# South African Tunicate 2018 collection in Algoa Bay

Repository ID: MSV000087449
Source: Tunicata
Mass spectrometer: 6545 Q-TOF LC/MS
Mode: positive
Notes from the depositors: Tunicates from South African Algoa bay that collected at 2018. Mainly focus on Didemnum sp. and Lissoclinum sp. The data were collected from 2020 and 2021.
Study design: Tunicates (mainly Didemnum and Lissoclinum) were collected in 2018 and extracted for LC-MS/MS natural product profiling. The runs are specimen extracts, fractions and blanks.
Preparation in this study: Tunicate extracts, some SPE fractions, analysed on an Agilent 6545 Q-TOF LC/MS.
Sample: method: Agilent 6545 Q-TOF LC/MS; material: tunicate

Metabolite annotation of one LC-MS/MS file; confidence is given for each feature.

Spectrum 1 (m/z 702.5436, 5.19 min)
57.070 / 0.055 C4H9+
73.028 / 0.048 C3H5O2+
83.086 / 0.046 C6H11+
97.100 / 0.102
109.101 / 0.043 C8H13+
184.073 / 0.254 C5H15NO4P+
193.192 / 0.054
325.273 / 1.000 C20H37O3+
326.276 / 0.290
339.288 / 0.239 C21H39O3+
340.289 / 0.064
364.259 / 0.052
365.262 / 0.043
378.278 / 0.475
379.277 / 0.151
561.526 / 0.098 C37H69O3+ loss of C2H8NO4P
562.534 / 0.046 C33H73NO3P+ loss of C6H4O4
702.549 / 0.046 C39H77NO7P+ (precursor)
Identity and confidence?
Composition C39H77NO7P+; not identified further. Likely class: Glycerophospholipids. (p = 1.00)

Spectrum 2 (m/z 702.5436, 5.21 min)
55.055 / 0.047 C4H7+
83.086 / 0.054 C6H11+
97.100 / 0.042
149.131 / 0.045
184.074 / 0.281 C5H15NO4P+
212.132 / 0.040
325.273 / 1.000 C20H37O3+
326.276 / 0.313
339.288 / 0.475 C21H39O3+
340.292 / 0.071
364.263 / 0.116 C25H34NO+
365.267 / 0.054
378.276 / 0.509 C19H41NO4P+
379.281 / 0.133
392.289 / 0.058
561.521 / 0.051 C37H69O3+ loss of C2H8NO4P
562.530 / 0.079 C33H73NO3P+ loss of C6H4O4
702.545 / 0.150 C39H77NO7P+ (precursor)
Best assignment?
Composition C39H77NO7P+; not identified further. Likely class: Glycerophospholipids. (p = 1.00)

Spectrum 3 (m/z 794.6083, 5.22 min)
184.073 / 1.000 C5H15NO4P+
185.076 / 0.091
794.606 / 0.386 C46H85NO7P+ (precursor)
What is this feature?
C46H85NO7P+; most likely C46H84NO7P as [M+H]+. No structure assigned. Likely class: Glycerophospholipids. (p = 0.96)

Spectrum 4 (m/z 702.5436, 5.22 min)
69.069 / 0.048 C5H9+
95.087 / 0.049
111.118 / 0.072 C8H15+
134.089 / 0.051
167.179 / 0.047 C12H23+
184.073 / 0.156 C5H15NO4P+
250.221 / 0.043
251.238 / 0.058
325.273 / 1.000 C20H37O3+
326.276 / 0.326
327.276 / 0.076
339.291 / 0.363 C21H39O3+
340.289 / 0.096
364.260 / 0.150 C18H39NO4P+
378.277 / 0.299 C19H41NO4P+
379.282 / 0.114
392.293 / 0.046 C20H43NO4P+
561.525 / 0.135 C37H69O3+ loss of C2H8NO4P
565.517 / 0.054 C36H69O4+ loss of C3H8NO3P
702.542 / 0.100 C39H77NO7P+ (precursor)
What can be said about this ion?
Composition C39H77NO7P+; not identified further. Likely class: Glycerophospholipids. (p = 1.00)

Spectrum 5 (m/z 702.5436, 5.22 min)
55.055 / 0.527 C4H7+
57.034 / 0.167 C3H5O+
57.069 / 0.147 C4H9+
67.053 / 0.202 C5H7+
69.070 / 1.000 C5H9+
71.049 / 0.229 C4H7O+
71.085 / 0.132 C5H11+
81.070 / 0.611 C6H9+
83.086 / 0.808 C6H11+
85.100 / 0.261 C6H13+
86.097 / 0.210 C5H12N+
93.069 / 0.367 C7H9+
95.084 / 0.204
97.065 / 0.154 C6H9O+
97.101 / 0.375 C7H13+
108.089 / 0.105
109.101 / 0.448 C8H13+
125.000 / 0.266 C2H6O4P+
125.093 / 0.131
135.117 / 0.130 C10H15+
139.075 / 0.128 C8H11O2+
184.074 / 0.804 C5H15NO4P+
Annotation?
Composition C39H77NO7P+; not identified further. Likely class: Glycerophospholipids. (p = 0.92)

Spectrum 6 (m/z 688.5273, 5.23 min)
57.033 / 0.080 C3H5O+
85.100 / 0.084 C6H13+
89.059 / 0.088
95.085 / 0.087 C7H11+
110.103 / 0.076
117.055 / 0.084 C5H9O3+
136.119 / 0.079
141.125 / 0.085
146.091 / 0.082
177.109 / 0.065
184.072 / 0.257
251.235 / 0.132
294.282 / 0.114
325.273 / 1.000 C20H37O3+
326.278 / 0.385
364.259 / 0.356 C18H39NO4P+
365.266 / 0.171
482.357 / 0.074
548.515 / 0.073 C32H71NO3P+ loss of C6H4O4
549.524 / 0.204 C36H69O3+ loss of C2H6NO4P
550.528 / 0.142
688.528 / 0.132 C38H75NO7P+ (precursor)
Annotation?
Composition C38H75NO7P+; not identified further. Likely class: Glycerophospholipids. (p = 1.00)

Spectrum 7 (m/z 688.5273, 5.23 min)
55.054 / 0.730 C4H7+
57.034 / 0.878 C3H5O+
57.069 / 0.969 C4H9+
58.073 / 0.391
69.069 / 1.000 C5H9+
70.074 / 0.203
71.086 / 0.354 C5H11+
81.069 / 0.679 C6H9+
83.086 / 0.880 C6H11+
89.060 / 0.253
93.069 / 0.302 C7H9+
97.065 / 0.200 C6H9O+
97.101 / 0.465 C7H13+
101.060 / 0.254 C5H9O2+
113.133 / 0.250 C8H17+
119.084 / 0.237
121.100 / 0.450
122.102 / 0.178
177.164 / 0.217 C13H21+
184.073 / 0.544 C5H15NO4P+
204.877 / 0.237
247.240 / 0.219
Identity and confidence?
[M+H]+ of PC O-30:2, C38H74NO7P (rule-based lipid annotation).

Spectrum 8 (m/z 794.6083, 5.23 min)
184.073 / 1.000 C5H15NO4P+
185.077 / 0.061
794.607 / 0.379 C46H85NO7P+ (precursor)
Best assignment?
C46H85NO7P+; most likely C46H84NO7P as [M+H]+. No structure assigned. (p = 0.96)
